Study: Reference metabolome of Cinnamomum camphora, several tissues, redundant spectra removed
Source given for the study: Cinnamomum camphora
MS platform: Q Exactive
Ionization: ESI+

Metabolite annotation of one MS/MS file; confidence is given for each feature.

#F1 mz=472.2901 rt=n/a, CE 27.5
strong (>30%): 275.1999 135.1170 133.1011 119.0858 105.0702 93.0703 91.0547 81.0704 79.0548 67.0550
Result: Ion formula probably C24H42NO8+. (p = 0.62).
Fragment ions: 67.0550: C5H7+ | 79.0548: C6H7+ | 81.0704: C6H9+ | 91.0547: C7H7+ | 93.0703: C7H9+ | 105.0702: C8H9+ | 119.0858: C9H11+ | 133.1011: C10H13+ | 135.1170: C10H15+ | 275.1999: C18H27O2+

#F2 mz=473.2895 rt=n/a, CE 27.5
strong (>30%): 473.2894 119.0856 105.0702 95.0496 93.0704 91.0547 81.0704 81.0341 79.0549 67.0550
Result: Composition C28H41O6+; not identified further. (p = 0.98).
Fragment ions: 67.0550: C5H7+ | 79.0549: C6H7+ | 81.0341: C5H5O+ | 81.0704: C6H9+ | 91.0547: C7H7+ | 93.0704: C7H9+ | 95.0496: C6H7O+ | 105.0702: C8H9+ | 119.0856: C9H11+ | 473.2894: precursor

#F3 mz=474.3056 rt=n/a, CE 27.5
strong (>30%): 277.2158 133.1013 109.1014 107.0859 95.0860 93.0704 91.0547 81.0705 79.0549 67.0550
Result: Ion C24H44NO8+, likely [M+NH4]+ of C24H40O8; structure open. (p = 0.93).
Fragment ions: 67.0550: C5H7+ | 79.0549: C6H7+ | 81.0705: C6H9+ | 91.0547: C7H7+ | 93.0704: C7H9+ | 95.0860: C7H11+ | 107.0859: C8H11+ | 109.1014: C8H13+ | 133.1013: C10H13+ | 277.2158: C18H29O2+

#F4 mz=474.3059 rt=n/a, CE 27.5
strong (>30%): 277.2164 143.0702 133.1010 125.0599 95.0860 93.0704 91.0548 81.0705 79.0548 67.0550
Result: Ion C24H44NO8+, likely [M+NH4]+ of C24H40O8; structure open. (p = 0.91).
Fragment ions: 67.0550: C5H7+ | 79.0548: C6H7+ | 81.0705: C6H9+ | 91.0548: C7H7+ | 93.0704: C7H9+ | 95.0860: C7H11+ | 125.0599: C7H9O2+ | 133.1010: C10H13+ | 143.0702: C7H11O3+ | 277.2164: C18H29O2+

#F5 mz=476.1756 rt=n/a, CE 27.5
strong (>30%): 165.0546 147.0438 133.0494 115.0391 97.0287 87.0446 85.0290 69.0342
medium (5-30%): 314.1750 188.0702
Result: Composition C20H30NO12+; not identified further. (p = 1.00).
Fragment ions: 69.0342: C4H5O+ | 85.0290: C4H5O2+ | 87.0446: C4H7O2+ | 97.0287: C5H5O2+ | 115.0391: C5H7O3+ | 133.0494: C5H9O4+ | 147.0438: C9H7O2+ | 165.0546: C9H9O3+ | 188.0702: C11H10NO2+

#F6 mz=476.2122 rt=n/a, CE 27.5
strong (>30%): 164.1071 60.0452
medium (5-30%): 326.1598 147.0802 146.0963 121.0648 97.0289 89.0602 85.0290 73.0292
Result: Ion C21H34NO11+, likely [M+H]+ of C21H33NO11; structure open. (p = 0.94).
Fragment ions: 60.0452: C2H6NO+ | 73.0292: C3H5O2+ | 85.0290: C4H5O2+ | 89.0602: C4H9O2+ | 97.0289: C5H5O2+ | 121.0648: C8H9O+ | 146.0963: C10H12N+ | 147.0802: C10H11O+ | 164.1071: C10H14NO+ | 326.1598: C16H24NO6+

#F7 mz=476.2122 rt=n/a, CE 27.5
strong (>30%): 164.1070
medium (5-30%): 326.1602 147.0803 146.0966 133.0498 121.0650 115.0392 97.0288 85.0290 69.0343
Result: Ion C21H34NO11+, likely [M+H]+ of C21H33NO11; structure open. (p = 0.94).
Fragment ions: 69.0343: C4H5O+ | 85.0290: C4H5O2+ | 97.0288: C5H5O2+ | 115.0392: C5H7O3+ | 121.0650: C8H9O+ | 133.0498: C5H9O4+ | 146.0966: C10H12N+ | 147.0803: C10H11O+ | 164.1070: C10H14NO+ | 326.1602: C16H24NO6+

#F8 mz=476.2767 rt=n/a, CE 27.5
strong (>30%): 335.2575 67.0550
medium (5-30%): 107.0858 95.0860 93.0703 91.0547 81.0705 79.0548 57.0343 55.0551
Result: lysophosphatidylethanolamine; LPE 18:3; C23H42NO7P; [M+H]+.
Fragment ions: 55.0551: C4H7+ | 57.0343: C3H5O+ | 67.0550: C5H7+ | 79.0548: C6H7+ | 81.0705: C6H9+ | 91.0547: C7H7+ | 93.0703: C7H9+ | 95.0860: C7H11+ | 107.0858: C8H11+ | 335.2575: C21H35O3+

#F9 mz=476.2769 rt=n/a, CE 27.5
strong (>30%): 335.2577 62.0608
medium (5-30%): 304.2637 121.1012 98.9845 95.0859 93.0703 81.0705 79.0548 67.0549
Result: Level 3: LPE 18:3 | C23H42NO7P | [M+H]+. The chain is known only by its carbons and double bonds.
Fragment ions: 62.0608: C2H8NO+ | 67.0549: C5H7+ | 79.0548: C6H7+ | 81.0705: C6H9+ | 93.0703: C7H9+ | 95.0859: C7H11+ | 98.9845: H4O4P+ | 121.1012: C9H13+ | 304.2637: C20H34NO+ | 335.2577: C21H35O3+

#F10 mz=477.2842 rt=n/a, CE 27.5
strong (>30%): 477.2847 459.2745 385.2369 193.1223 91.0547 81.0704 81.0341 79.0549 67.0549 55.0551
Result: Composition C27H41O7+; not identified further. (p = 0.95).
Fragment ions: 55.0551: C4H7+ | 67.0549: C5H7+ | 79.0549: C6H7+ | 81.0341: C5H5O+ | 81.0704: C6H9+ | 91.0547: C7H7+ | 193.1223: C12H17O2+ | 385.2369: C24H33O4+ (loss of C3H8O3) | 459.2745: C27H39O6+ (loss of H2O) | 477.2847: precursor

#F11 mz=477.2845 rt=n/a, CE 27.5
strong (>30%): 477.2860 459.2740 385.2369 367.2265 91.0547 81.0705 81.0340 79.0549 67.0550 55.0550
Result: Composition C27H41O7+; not identified further. (p = 0.95).
Fragment ions: 55.0550: C4H7+ | 67.0550: C5H7+ | 79.0549: C6H7+ | 81.0340: C5H5O+ | 81.0705: C6H9+ | 91.0547: C7H7+ | 367.2265: C24H31O3+ | 385.2369: C24H33O4+ (loss of C3H8O3) | 459.2740: C27H39O6+ (loss of H2O) | 477.2860: precursor

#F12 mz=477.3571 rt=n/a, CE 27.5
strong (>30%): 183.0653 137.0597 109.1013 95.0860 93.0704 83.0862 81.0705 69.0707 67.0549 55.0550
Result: Composition C29H49O5+; not identified further. (p = 0.97).
Fragment ions: 55.0550: C4H7+ | 67.0549: C5H7+ | 69.0707: C5H9+ | 81.0705: C6H9+ | 83.0862: C6H11+ | 93.0704: C7H9+ | 95.0860: C7H11+ | 109.1013: C8H13+ | 137.0597: C8H9O2+ | 183.0653: C9H11O4+

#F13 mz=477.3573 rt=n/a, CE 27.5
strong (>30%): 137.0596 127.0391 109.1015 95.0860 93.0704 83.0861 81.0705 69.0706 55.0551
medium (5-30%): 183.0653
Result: Composition C29H49O5+; not identified further. (p = 0.97).
Fragment ions: 55.0551: C4H7+ | 69.0706: C5H9+ | 81.0705: C6H9+ | 83.0861: C6H11+ | 93.0704: C7H9+ | 95.0860: C7H11+ | 109.1015: C8H13+ | 127.0391: C6H7O3+ | 137.0596: C8H9O2+ | 183.0653: C9H11O4+

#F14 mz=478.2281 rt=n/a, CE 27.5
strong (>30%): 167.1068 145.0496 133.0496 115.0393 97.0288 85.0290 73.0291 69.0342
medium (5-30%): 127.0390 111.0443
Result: Ion C21H36NO11+, likely [M+NH4]+ of C21H32O11; structure open. (p = 0.98).
Ranked candidates for C21H32O11 [M+NH4]+: CC1(C)C2CC=C(C(=O)OC3OC(COC4OCC(O)C(O)C4O)C(O)C(O)C3O)C1C2, p=21% | C=C(C)C1CC=C(C(=O)OC2OC(COC3OCC(O)C(O)C3O)C(O)C(O)C2O)CC1, p=9% | not listed, p=70%
Fragment ions: 69.0342: C4H5O+ | 73.0291: C3H5O2+ | 85.0290: C4H5O2+ | 97.0288: C5H5O2+ | 111.0443: C6H7O2+ | 115.0393: C5H7O3+ | 127.0390: C6H7O3+ | 133.0496: C5H9O4+ | 145.0496: C6H9O4+ | 167.1068: C10H15O2+

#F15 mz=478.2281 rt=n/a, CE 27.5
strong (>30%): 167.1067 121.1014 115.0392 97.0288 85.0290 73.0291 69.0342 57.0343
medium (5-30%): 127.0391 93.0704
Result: Ion C21H36NO11+, likely [M+NH4]+ of C21H32O11; structure open. (p = 0.99).
Ranked candidates for C21H32O11 [M+NH4]+: CC1(C)C2CC=C(C(=O)OC3OC(COC4OCC(O)C(O)C4O)C(O)C(O)C3O)C1C2, p=21% | C=C(C)C1CC=C(C(=O)OC2OC(COC3OCC(O)C(O)C3O)C(O)C(O)C2O)CC1, p=9% | not listed, p=70%
Fragment ions: 57.0343: C3H5O+ | 69.0342: C4H5O+ | 73.0291: C3H5O2+ | 85.0290: C4H5O2+ | 93.0704: C7H9+ | 97.0288: C5H5O2+ | 115.0392: C5H7O3+ | 121.1014: C9H13+ | 127.0391: C6H7O3+ | 167.1067: C10H15O2+

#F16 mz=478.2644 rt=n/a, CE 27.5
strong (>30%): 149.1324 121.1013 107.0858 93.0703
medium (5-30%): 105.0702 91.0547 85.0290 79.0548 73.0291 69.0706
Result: Ion C22H40NO10+, likely [M+NH4]+ of C22H36O10; structure open. (p = 0.94).
Fragment ions: 69.0706: C5H9+ | 73.0291: C3H5O2+ | 79.0548: C6H7+ | 85.0290: C4H5O2+ | 91.0547: C7H7+ | 93.0703: C7H9+ | 105.0702: C8H9+ | 107.0858: C8H11+ | 121.1013: C9H13+ | 149.1324: C11H17+

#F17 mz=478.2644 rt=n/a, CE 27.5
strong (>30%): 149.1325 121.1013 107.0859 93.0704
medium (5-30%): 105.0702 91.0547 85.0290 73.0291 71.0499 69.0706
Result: Ion C22H40NO10+, likely [M+NH4]+ of C22H36O10; structure open. (p = 0.95).
Fragment ions: 69.0706: C5H9+ | 71.0499: C4H7O+ | 73.0291: C3H5O2+ | 85.0290: C4H5O2+ | 91.0547: C7H7+ | 93.0704: C7H9+ | 105.0702: C8H9+ | 107.0859: C8H11+ | 121.1013: C9H13+ | 149.1325: C11H17+

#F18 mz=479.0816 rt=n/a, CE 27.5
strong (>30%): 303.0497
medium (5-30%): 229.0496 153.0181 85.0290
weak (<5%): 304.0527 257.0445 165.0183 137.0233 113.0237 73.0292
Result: Putatively Quercetin-3-O-glucuronide (C21H18O13, [M+H]+): O=C(O)C1OC(Oc2c(-c3ccc(O)c(O)c3)oc3cc(O)cc(O)c3c2=O)C(O)C(O)C1O Stereochemistry is not determined.
Fragment ions: 73.0292: C3H5O2+ | 85.0290: C4H5O2+ | 113.0237: C5H5O3+ | 137.0233: C7H5O3+ | 153.0181: C7H5O4+ | 165.0183: C8H5O4+ | 229.0496: C13H9O4+ | 257.0445: C14H9O5+ | 303.0497: C15H11O7+

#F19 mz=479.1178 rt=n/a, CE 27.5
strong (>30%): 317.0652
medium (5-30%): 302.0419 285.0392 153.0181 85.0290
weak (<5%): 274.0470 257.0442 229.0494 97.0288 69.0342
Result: [M+H]+, C22H22O12, COc1cc(-c2oc3cc(O)cc(O)c3c(=O)c2OC2OC(CO)C(O)C(O)C2O)ccc1O, Isorhamnetin-3-O-glucoside [level 2] No standard was run, so an isomer is possible. Belongs to Flavonoids.
Fragment ions: 69.0342: C4H5O+ | 85.0290: C4H5O2+ | 97.0288: C5H5O2+ | 153.0181: C7H5O4+ | 229.0494: C13H9O4+ | 257.0442: C14H9O5+ | 285.0392: C15H9O6+ | 302.0419: C15H10O7+• | 317.0652: C16H13O7+

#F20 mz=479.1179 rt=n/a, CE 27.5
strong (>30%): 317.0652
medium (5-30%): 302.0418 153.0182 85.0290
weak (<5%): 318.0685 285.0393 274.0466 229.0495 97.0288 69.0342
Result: C22H22O12, seen as [M+H]+. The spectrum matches Isorhamnetin-3-O-glucoside, COc1cc(-c2oc3cc(O)cc(O)c3c(=O)c2OC2OC(CO)C(O)C(O)C2O)ccc1O (MSI level 2). No standard was run, so an isomer is possible. (Phenylpropanoids and polyketides > Flavonoids).
Fragment ions: 85.0290: C4H5O2+ | 97.0288: C5H5O2+ | 153.0182: C7H5O4+ | 229.0495: C13H9O4+ | 285.0393: C15H9O6+ | 302.0418: C15H10O7+• | 317.0652: C16H13O7+
